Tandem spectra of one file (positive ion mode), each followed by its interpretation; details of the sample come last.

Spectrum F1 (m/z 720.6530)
605.5527, 1000
720.6516, 839 "precursor"
685.6149, 807 "C45H81O4+ loss of H2O + NH3"
579.5347, 382 "C37H71O4+ loss of C8H15NO"
423.3828, 178 "C27H51O3+"
341.3056, 124 "C21H41O3+"
184.0743, 115
337.2675, 103
421.3685, 100 "C27H49O3+"
339.2909, 94
703.6157, 94
662.6758, 91
419.3590, 83
703.6423, 79
702.6971, 49
633.6130, 42
Annotation: The ion is C45H86NO5+. Likely class: Glycerolipids. RT 9.0 min.

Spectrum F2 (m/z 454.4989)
454.4992, 1000 "precursor"
300.3267, 151 "C19H42NO+ loss of C11H22"
282.3147, 106 "C19H40N+ loss of C11H24O"
284.3308, 71 "C19H42N+ loss of C11H22O"
413.2673, 32
216.2317, 21 "C13H30NO+"
283.3208, 16
410.4689, 8
Annotation: The ion is C30H64NO+. RT 9.7 min.

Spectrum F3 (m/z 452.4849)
298.3103, 1000 "C19H40NO+ loss of C11H22"
452.4783, 543 "precursor"
328.3557, 438 "C21H46NO+ loss of C9H16"
300.3239, 100
280.3044, 69
284.3331, 55
Annotation: The ion is C30H62NO+. RT 9.7 min.

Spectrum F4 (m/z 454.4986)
300.3264, 1000 "C19H42NO+ loss of C11H22"
454.4987, 283 "precursor"
356.3897, 129 "C23H50NO+ loss of C7H14"
Annotation: The ion is C30H64NO+. RT 10.0 min.

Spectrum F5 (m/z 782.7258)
782.7162, 1000 "precursor"
523.4706, 348 "C33H63O4+"
509.4552, 305 "C32H61O4+"
537.4919, 294
602.5916, 206
264.2678, 82 "C18H34N+"
184.0740, 64
620.6056, 53
551.4952, 52
604.5964, 47
495.4391, 36 "C31H59O4+"
599.5118, 33
723.4863, 21
590.5816, 20
481.4407, 20
723.4485, 18
620.5770, 17
723.5221, 17
565.5046, 14
Annotation: Precursor ion composition C48H96NO6+; no structure assigned. RT 10.2 min.

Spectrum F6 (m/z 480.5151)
356.3886, 1000 "C23H50NO+ loss of C9H16"
480.5165, 615 "precursor"
339.2897, 120
338.3795, 49 "C23H48N+ loss of C9H18O"
Annotation: Best ion formula, uncertain: C32H66NO+. RT 10.4 min.

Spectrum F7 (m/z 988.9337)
988.9337, 1000 "precursor"
689.6474, 178 "C45H85O4+"
603.5400, 156
691.6632, 100 "C45H87O4+"
687.6330, 95
659.6022, 44
631.5645, 44 "C41H75O4+"
717.6827, 21
575.5025, 17 "C37H67O4+"
715.6601, 9 "C47H87O4+"
715.6896, 9
985.8004, 9
Annotation: Formula only (level 4): ion C63H122NO6+; adduct uncertain. RT 11.6 min.

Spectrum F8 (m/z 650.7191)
650.7206, 1000 "precursor"
282.3153, 122 "C19H40N+"
520.5807, 108 "C36H74N+ loss of C8H18O"
538.5922, 26 "C36H76NO+ loss of C8H16"
522.5990, 24 "C36H76N+ loss of C8H16O"
648.6472, 6
268.2993, 6 "C18H38N+"
Annotation: The ion is C44H92NO+. Likely class: Organonitrogen compounds. RT 12.1 min.

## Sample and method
Sample origin: Mus musculus
Treatment: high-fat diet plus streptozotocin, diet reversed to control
Time: 24 weeks of age
Material: dorsal root ganglia
Strain: C57BL/6
Dataset: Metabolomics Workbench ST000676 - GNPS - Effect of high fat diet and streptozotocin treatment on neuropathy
